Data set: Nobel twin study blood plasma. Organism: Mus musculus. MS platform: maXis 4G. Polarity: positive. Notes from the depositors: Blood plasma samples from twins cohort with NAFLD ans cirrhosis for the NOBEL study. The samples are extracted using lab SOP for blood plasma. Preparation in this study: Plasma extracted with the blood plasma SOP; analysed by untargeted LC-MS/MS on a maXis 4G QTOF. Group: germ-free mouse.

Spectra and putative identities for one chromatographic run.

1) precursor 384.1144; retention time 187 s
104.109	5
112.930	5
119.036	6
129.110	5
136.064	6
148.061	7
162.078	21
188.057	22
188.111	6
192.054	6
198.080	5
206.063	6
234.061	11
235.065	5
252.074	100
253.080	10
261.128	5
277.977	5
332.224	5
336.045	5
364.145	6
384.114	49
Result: C14H17N5O8, [M+H]+: S-N6-succinyladenosine or an isomer (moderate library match). O=C(O)CC(Nc1ncnc2c1ncn2C1OC(CO)C(O)C1O)C(=O)O. Compound class: Purine nucleosides.
Fragment ions: 384.114 C14H18N5O8+ (precursor); 252.074 C9H10N5O4+; 234.061 C6H10N4O6+•; 188.057 C7H10NO5+; 148.061 C5H10NO4+

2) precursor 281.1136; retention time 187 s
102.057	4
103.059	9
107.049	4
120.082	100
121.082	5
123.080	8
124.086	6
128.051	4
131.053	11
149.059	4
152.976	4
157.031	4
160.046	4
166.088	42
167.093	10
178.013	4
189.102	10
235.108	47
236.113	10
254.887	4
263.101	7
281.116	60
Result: C13H17N2O5+; most likely C13H16N2O5 as [M+H]+. No structure assigned. Likely class: Carboxylic acids and derivatives.
Fragment ions: 281.116 C13H17N2O5+ (precursor); 166.088 C9H12NO2+; 123.080 C8H11O+; 120.082 C8H10N+; 107.049 C7H7O+
Possible structures for C13H16N2O5 [M+H]+ (probability): beta-aspartyl-phenylalanine, NC(CC(=O)NC(Cc1ccccc1)C(=O)O)C(=O)O, p=0.11; Asp-Phe, NC(CC(=O)O)C(=O)NC(Cc1ccccc1)C(=O)O, p=0.04; other, p=0.85

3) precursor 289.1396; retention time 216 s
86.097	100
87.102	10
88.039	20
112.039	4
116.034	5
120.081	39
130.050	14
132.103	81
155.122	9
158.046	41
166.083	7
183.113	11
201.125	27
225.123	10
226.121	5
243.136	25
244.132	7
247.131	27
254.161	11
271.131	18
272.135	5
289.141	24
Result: C12H21N2O6+; most likely C12H20N2O6 as [M+H]+. No structure assigned. Likely class: Carboxylic acids and derivatives.
Fragment ions: 289.141 C12H21N2O6+ (precursor); 271.131 C12H19N2O5+; 247.131 C10H19N2O5+; 243.136 C11H19N2O4+; 201.125 C9H17N2O3+; 183.113 C9H15N2O2+; 158.046 C6H8NO4+; 132.103 C6H14NO2+; 130.050 C5H8NO3+; 120.081 C8H10N+; 112.039 C5H6NO2+; 88.039 C3H6NO2+; 86.097 C5H12N+
